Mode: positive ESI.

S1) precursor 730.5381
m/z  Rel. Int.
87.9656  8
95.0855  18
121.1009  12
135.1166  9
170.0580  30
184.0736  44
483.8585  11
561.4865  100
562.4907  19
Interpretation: Likely formula C40H76NO8P ([M+H]+, ion C40H77NO8P+). Likely class: Glycerophospholipids. Observed at 10.5 min. Collision energy 30.
Peak formulas, by exact mass: 561.4865: C36H65O4+ | 184.0736: C5H15NO4P+ | 170.0580: C4H13NO4P+ | 135.1166: C10H15+ | 121.1009: C9H13+ | 95.0855: C7H11+
Possible structures for C40H76NO8P [M+H]+ (probability): PE-NMe2(18:2(9Z,12Z)/15:0), CCCCCC=CCC=CCCCCCCCC(=O)OCC(COP(=O)(O)OCCN(C)C)OC(=O)CCCCCCCCCCCCCC, p=29% | PE-NMe2(15:0/18:2(9Z,12Z)), CCCCCC=CCC=CCCCCCCCC(=O)OC(COC(=O)CCCCCCCCCCCCCC)COP(=O)(O)OCCN(C)C, p=27% | other, p=44%

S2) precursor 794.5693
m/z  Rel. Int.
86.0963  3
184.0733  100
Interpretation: Likely formula C45H80NO8P ([M+H]+, ion C45H81NO8P+). Observed at 10.4 min. Collision energy 30.
Peak formulas, by exact mass: 184.0733: C5H15NO4P+

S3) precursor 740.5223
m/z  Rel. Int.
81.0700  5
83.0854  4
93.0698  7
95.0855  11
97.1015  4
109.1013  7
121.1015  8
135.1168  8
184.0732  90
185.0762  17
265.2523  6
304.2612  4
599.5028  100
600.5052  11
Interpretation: Composition C41H75NO8P+; not identified further. Observed at 10.5 min. Collision energy 30.
Peak formulas, by exact mass: 599.5028: C39H67O4+ | 265.2523: C18H33O+ | 184.0732: C5H15NO4P+ | 135.1168: C10H15+ | 121.1015: C9H13+ | 109.1013: C8H13+ | 95.0855: C7H11+ | 93.0698: C7H9+ | 83.0854: C6H11+ | 81.0700: C6H9+

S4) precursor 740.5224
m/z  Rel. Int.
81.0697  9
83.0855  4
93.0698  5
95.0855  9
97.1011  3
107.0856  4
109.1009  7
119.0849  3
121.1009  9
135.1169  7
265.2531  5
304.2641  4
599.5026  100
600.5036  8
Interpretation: PE 36:4, C41H74NO8P, [M+H]+; phosphatidylethanolamine by its class-specific fragments. Observed at 10.4 min. Collision energy 30.
Peak formulas, by exact mass: 599.5026: C39H67O4+ | 265.2531: C18H33O+ | 135.1169: C10H15+ | 121.1009: C9H13+ | 109.1009: C8H13+ | 107.0856: C8H11+ | 95.0855: C7H11+ | 93.0698: C7H9+ | 83.0855: C6H11+ | 81.0697: C6H9+

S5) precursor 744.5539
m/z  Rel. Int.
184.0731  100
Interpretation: Likely formula C41H78NO8P ([M+H]+, ion C41H79NO8P+). Likely class: Glycerophospholipids. Observed at 10.5 min. Collision energy 30.
Peak formulas, by exact mass: 184.0731: C5H15NO4P+

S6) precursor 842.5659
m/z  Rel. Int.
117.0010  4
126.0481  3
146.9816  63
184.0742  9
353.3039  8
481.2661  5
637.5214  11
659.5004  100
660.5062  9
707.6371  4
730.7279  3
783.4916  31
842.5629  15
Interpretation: Likely formula C47H82NO8P ([M+Na]+, ion C47H82NNaO8P+). Observed at 10.5 min. Collision energy 30.
Peak formulas, by exact mass: 842.5629: C47H82NNaO8P+ precursor | 783.4916: C44H73NaO8P+ | 637.5214: C45H67NO+• | 353.3039: C22H41O3+ | 146.9816: C2H5NaO4P+

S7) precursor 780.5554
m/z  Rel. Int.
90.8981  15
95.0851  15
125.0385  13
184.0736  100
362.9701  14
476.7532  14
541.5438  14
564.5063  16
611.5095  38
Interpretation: phosphatidylcholine; PC 36:5; C44H78NO8P; [M+H]+. Observed at 10.4 min. Collision energy 30.
Peak formulas, by exact mass: 184.0736: C5H15NO4P+ | 95.0851: C7H11+

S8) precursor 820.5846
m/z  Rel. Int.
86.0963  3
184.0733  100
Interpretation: Likely formula C47H82NO8P ([M+H]+, ion C47H83NO8P+). Likely class: Glycerophospholipids. Observed at 10.4 min. Collision energy 30.
Peak formulas, by exact mass: 184.0733: C5H15NO4P+

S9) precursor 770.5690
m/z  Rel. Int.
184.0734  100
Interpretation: Likely formula C43H80NO8P ([M+H]+, ion C43H81NO8P+). Observed at 10.4 min. Collision energy 30.
Peak formulas, by exact mass: 184.0734: C5H15NO4P+

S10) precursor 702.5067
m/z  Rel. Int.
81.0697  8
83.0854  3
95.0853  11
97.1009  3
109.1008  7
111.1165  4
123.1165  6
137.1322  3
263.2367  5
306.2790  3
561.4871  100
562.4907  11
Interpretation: Lipid: PE 33:2 (C38H72NO8P, [M+H]+). Observed at 10.4 min. Collision energy 30.
Peak formulas, by exact mass: 561.4871: C36H65O4+ | 263.2367: C18H31O+ | 123.1165: C9H15+ | 109.1008: C8H13+ | 95.0853: C7H11+ | 81.0697: C6H9+

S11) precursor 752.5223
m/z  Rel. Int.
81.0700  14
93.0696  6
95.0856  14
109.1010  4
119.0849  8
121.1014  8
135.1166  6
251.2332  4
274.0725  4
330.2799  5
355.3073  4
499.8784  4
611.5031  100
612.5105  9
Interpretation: Level 3: PE 37:5 | C42H74NO8P | [M+H]+. Observed at 10.4 min. Collision energy 30.
Peak formulas, by exact mass: 612.5105: C36H71NO4P+ | 611.5031: C40H67O4+ | 135.1166: C10H15+ | 121.1014: C9H13+ | 119.0849: C9H11+ | 109.1010: C8H13+ | 95.0856: C7H11+ | 93.0696: C7H9+ | 81.0700: C6H9+

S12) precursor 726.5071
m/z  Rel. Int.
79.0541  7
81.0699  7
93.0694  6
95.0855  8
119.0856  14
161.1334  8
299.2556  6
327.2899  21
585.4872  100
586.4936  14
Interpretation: [M+H]+ of PE 35:4, C40H72NO8P (rule-based lipid annotation). Observed at 10.4 min. Collision energy 30.
Peak formulas, by exact mass: 585.4872: C38H65O4+ | 119.0856: C9H11+ | 95.0855: C7H11+ | 93.0694: C7H9+ | 81.0699: C6H9+ | 79.0541: C6H7+

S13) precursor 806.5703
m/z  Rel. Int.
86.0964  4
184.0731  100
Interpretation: [M+H]+ of PC 38:6, C46H80NO8P (rule-based lipid annotation). Observed at 10.5 min. Collision energy 30.
Peak formulas, by exact mass: 184.0731: C5H15NO4P+

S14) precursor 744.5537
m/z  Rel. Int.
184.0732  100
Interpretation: Likely formula C41H78NO8P ([M+H]+, ion C41H79NO8P+). Observed at 10.3 min. Collision energy 30.
Peak formulas, by exact mass: 184.0732: C5H15NO4P+

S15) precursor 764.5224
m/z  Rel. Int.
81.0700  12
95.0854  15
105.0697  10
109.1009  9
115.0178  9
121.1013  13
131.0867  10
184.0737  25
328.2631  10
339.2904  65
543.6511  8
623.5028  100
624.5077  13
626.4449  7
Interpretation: Composition C43H75NO8P+; not identified further. Observed at 10.5 min. Collision energy 30.
Peak formulas, by exact mass: 623.5028: C41H67O4+ | 339.2904: C24H37N+• | 328.2631: C22H34NO+ | 184.0737: C5H15NO4P+ | 121.1013: C9H13+ | 109.1009: C8H13+ | 105.0697: C8H9+ | 95.0854: C7H11+ | 81.0700: C6H9+

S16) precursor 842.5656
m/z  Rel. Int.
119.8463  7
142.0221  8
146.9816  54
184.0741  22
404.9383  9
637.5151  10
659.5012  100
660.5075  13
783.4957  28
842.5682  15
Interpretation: Likely formula C47H82NO8P ([M+Na]+, ion C47H82NNaO8P+). Likely class: Glycerophospholipids. Observed at 10.4 min. Collision energy 30.
Peak formulas, by exact mass: 842.5682: C47H82NNaO8P+ precursor | 146.9816: C2H5NaO4P+

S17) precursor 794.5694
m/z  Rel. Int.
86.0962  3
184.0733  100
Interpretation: Likely formula C45H80NO8P ([M+H]+, ion C45H81NO8P+). Likely class: Glycerophospholipids. Observed at 10.5 min. Collision energy 30.
Peak formulas, by exact mass: 184.0733: C5H15NO4P+

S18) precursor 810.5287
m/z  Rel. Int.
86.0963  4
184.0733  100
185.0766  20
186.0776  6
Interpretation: Composition C44H77NO10P+; not identified further. Observed at 10.5 min. Collision energy 30.
Peak formulas, by exact mass: 184.0733: C5H15NO4P+ | 86.0963: C5H12N+
Possible structures (probability): CCCCCCCCCCCCCCCC(=O)OCC(COP(=O)([O-])OCC[N+](C)(C)C)OC(=O)CCCC=CCC1C=CC(=O)C1=CC1OC1CCCCC as [M+H]+, p=10% | CCCCCC(=O)C=CC=CCCCCCCCC(=O)OCC(COP(=O)(O)OCC[N+](C)(C)C)OC(=O)CCCCCCCCc1oc(CCC)c(C)c1C as [M+H]+, p=9% | CCC=CCC(O)C=CC=CCCCCCCCC(=O)OC(COC(=O)CCCCCCCCc1oc(CCC)c(C)c1C)COP(=O)(O)OCC[N+](C)(C)C as [M+H]+, p=7% | CCC=CCC=CC=CC(O)CCCCCCCC(=O)OC(COC(=O)CCCCCCCCc1oc(CCC)c(C)c1C)COP(=O)(O)OCC[N+](C)(C)C as [M+H]+, p=7% | CCCCCC=CC=CC(=O)CCCCCCCC(=O)OCC(COP(=O)(O)OCC[N+](C)(C)C)OC(=O)CCCCCCCCc1oc(CCC)c(C)c1C as [M+H]+, p=7% | other, p=60%

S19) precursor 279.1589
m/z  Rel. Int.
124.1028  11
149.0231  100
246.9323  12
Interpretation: Composition C16H23O4+; not identified further. Observed at 10.4 min. Collision energy 30.
Peak formulas, by exact mass: 149.0231: C8H5O3+
Possible structures for C16H22O4 [M+H]+ (probability): Dibutyl phthalate, CCCCOC(=O)c1ccccc1C(=O)OCCCC, p=26% | Octyl hydrogen phthalate, CCCCCCCCOC(=O)c1ccccc1C(=O)O, p=5% | Diisobutyl phthalate, CC(C)COC(=O)c1ccccc1C(=O)OCC(C)C, p=5% | other, p=64%

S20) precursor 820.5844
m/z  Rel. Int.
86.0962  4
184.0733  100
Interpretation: Likely formula C47H82NO8P ([M+H]+, ion C47H83NO8P+). Likely class: Glycerophospholipids. Observed at 10.5 min. Collision energy 30.
Peak formulas, by exact mass: 184.0733: C5H15NO4P+

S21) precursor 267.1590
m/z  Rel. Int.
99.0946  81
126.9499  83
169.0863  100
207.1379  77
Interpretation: Composition C15H23O4+; not identified further. Observed at 10.4 min. Collision energy 30.
Peak formulas, by exact mass: 207.1379: C13H19O2+ | 169.0863: C9H13O3+

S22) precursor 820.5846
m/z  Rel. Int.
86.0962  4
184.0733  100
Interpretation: Likely formula C47H82NO8P ([M+H]+, ion C47H83NO8P+). Observed at 10.6 min. Collision energy 30.
Peak formulas, by exact mass: 184.0733: C5H15NO4P+

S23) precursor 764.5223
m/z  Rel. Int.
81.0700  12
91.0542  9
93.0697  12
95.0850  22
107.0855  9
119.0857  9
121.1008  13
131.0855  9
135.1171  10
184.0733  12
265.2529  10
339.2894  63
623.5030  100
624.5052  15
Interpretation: Composition C43H75NO8P+; not identified further. Likely class: Glycerophospholipids. Observed at 10.4 min. Collision energy 30.
Peak formulas, by exact mass: 623.5030: C41H67O4+ | 339.2894: C21H39O3+ | 265.2529: C18H33O+ | 184.0733: C5H15NO4P+ | 135.1171: C10H15+ | 131.0855: C10H11+ | 121.1008: C9H13+ | 119.0857: C9H11+ | 107.0855: C8H11+ | 95.0850: C7H11+ | 93.0697: C7H9+ | 91.0542: C7H7+ | 81.0700: C6H9+

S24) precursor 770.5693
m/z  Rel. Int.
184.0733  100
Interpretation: Likely formula C43H80NO8P ([M+H]+, ion C43H81NO8P+). Likely class: Glycerophospholipids. Observed at 10.5 min. Collision energy 30.
Peak formulas, by exact mass: 184.0733: C5H15NO4P+

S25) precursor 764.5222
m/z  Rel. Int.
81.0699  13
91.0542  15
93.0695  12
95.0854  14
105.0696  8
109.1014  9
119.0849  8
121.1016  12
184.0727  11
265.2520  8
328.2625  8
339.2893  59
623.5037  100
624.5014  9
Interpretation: Composition C43H75NO8P+; not identified further. Observed at 10.6 min. Collision energy 30.
Peak formulas, by exact mass: 623.5037: C41H67O4+ | 339.2893: C21H39O3+ | 328.2625: C22H34NO+ | 265.2520: C18H33O+ | 184.0727: C5H15NO4P+ | 121.1016: C9H13+ | 119.0849: C9H11+ | 109.1014: C8H13+ | 105.0696: C8H9+ | 95.0854: C7H11+ | 93.0695: C7H9+ | 91.0542: C7H7+ | 81.0699: C6H9+

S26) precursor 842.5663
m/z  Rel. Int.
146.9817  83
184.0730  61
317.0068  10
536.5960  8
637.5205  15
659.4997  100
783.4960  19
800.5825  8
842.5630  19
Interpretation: Likely formula C47H82NO8P ([M+Na]+, ion C47H82NNaO8P+). Observed at 10.3 min. Collision energy 30.
Peak formulas, by exact mass: 842.5630: C47H82NNaO8P+ precursor | 637.5205: C45H67NO+• | 146.9817: C2H5NaO4P+

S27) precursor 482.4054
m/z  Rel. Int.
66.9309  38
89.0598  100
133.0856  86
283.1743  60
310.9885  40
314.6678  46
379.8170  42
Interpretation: Likely formula C25H52O7 ([M+NH4]+, ion C25H56NO7+). Observed at 10.4 min. Collision energy 30.
Peak formulas, by exact mass: 283.1743: C12H27O7+
Possible structures for C25H52O7 [M+NH4]+ (probability): CCCCCCCCCCCCCOCCOCCOCCOCCOCCOCCO, p=30% | CCCCCCCCCCCC(C)OCCOCCOCCOCCOCCOCCO (in silico), p=4% | CC(C)CCCCCCCCCCOCCOCCOCCOCCOCCOCCO, p=3% | other, p=63%

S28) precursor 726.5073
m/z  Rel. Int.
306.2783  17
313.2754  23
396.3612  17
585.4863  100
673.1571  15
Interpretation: [M+H]+ of PE 35:4, C40H72NO8P (rule-based lipid annotation). Observed at 10.5 min. Collision energy 30.
Peak formulas, by exact mass: 585.4863: C38H65O4+ | 396.3612: C28H46N+ | 313.2754: C22H35N+• | 306.2783: C20H36NO+

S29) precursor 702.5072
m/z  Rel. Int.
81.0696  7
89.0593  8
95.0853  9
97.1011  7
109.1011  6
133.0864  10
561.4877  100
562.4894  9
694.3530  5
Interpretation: phosphatidylethanolamine; PE 33:2; C38H72NO8P; [M+H]+. Observed at 10.5 min. Collision energy 30.
Peak formulas, by exact mass: 561.4877: C36H65O4+ | 109.1011: C8H13+ | 97.1011: C7H13+ | 95.0853: C7H11+ | 81.0696: C6H9+

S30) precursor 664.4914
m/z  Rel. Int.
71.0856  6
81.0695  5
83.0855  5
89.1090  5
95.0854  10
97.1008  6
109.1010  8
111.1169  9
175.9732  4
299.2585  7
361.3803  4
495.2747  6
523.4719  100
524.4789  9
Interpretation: Level 3: PE 30:0 | C35H70NO8P | [M+H]+. Observed at 10.4 min. Collision energy 30.
Peak formulas, by exact mass: 523.4719: C33H63O4+ | 175.9732: C4H3NO5P+ | 111.1169: C8H15+ | 109.1010: C8H13+ | 97.1008: C7H13+ | 95.0854: C7H11+ | 83.0855: C6H11+ | 81.0695: C6H9+ | 71.0856: C5H11+

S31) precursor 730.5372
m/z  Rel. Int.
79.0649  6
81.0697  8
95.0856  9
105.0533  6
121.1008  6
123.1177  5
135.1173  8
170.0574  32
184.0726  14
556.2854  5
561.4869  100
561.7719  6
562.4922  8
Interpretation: Likely formula C40H76NO8P ([M+H]+, ion C40H77NO8P+). Observed at 10.4 min. Collision energy 30.
Peak formulas, by exact mass: 561.4869: C36H65O4+ | 184.0726: C5H15NO4P+ | 170.0574: C4H13NO4P+ | 135.1173: C10H15+ | 121.1008: C9H13+ | 95.0856: C7H11+ | 81.0697: C6H9+
Possible structures for C40H76NO8P [M+H]+ (probability): PE-NMe2(18:2(9Z,12Z)/15:0), CCCCCC=CCC=CCCCCCCCC(=O)OCC(COP(=O)(O)OCCN(C)C)OC(=O)CCCCCCCCCCCCCC, p=29% | PE-NMe2(15:0/18:2(9Z,12Z)), CCCCCC=CCC=CCCCCCCCC(=O)OC(COC(=O)CCCCCCCCCCCCCC)COP(=O)(O)OCCN(C)C, p=27% | other, p=44%

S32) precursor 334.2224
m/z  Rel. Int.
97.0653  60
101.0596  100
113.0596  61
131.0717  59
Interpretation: Composition C16H32NO6+; not identified further. Observed at 10.4 min. Collision energy 30.
Peak formulas, by exact mass: 113.0596: C6H9O2+ | 101.0596: C5H9O2+ | 97.0653: C6H9O+

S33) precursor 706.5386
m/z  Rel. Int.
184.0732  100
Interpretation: Fragments are those of a phosphatidylcholine. Mass fits PC 30:0, C38H76NO8P, as [M+H]+. Observed at 10.5 min. Collision energy 30.
Peak formulas, by exact mass: 184.0732: C5H15NO4P+

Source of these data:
Organism or sample type: Caenorhabditis elegans
Instrument: Thermo Orbitrap ID-X Tribrid
Medium: NGM plates with OP50, 51 mM NaCl
Material: whole worms (day 1 adults)
Time: day 1 adult
Method: positive mode lipidomics, C18
Genotype: wild type
This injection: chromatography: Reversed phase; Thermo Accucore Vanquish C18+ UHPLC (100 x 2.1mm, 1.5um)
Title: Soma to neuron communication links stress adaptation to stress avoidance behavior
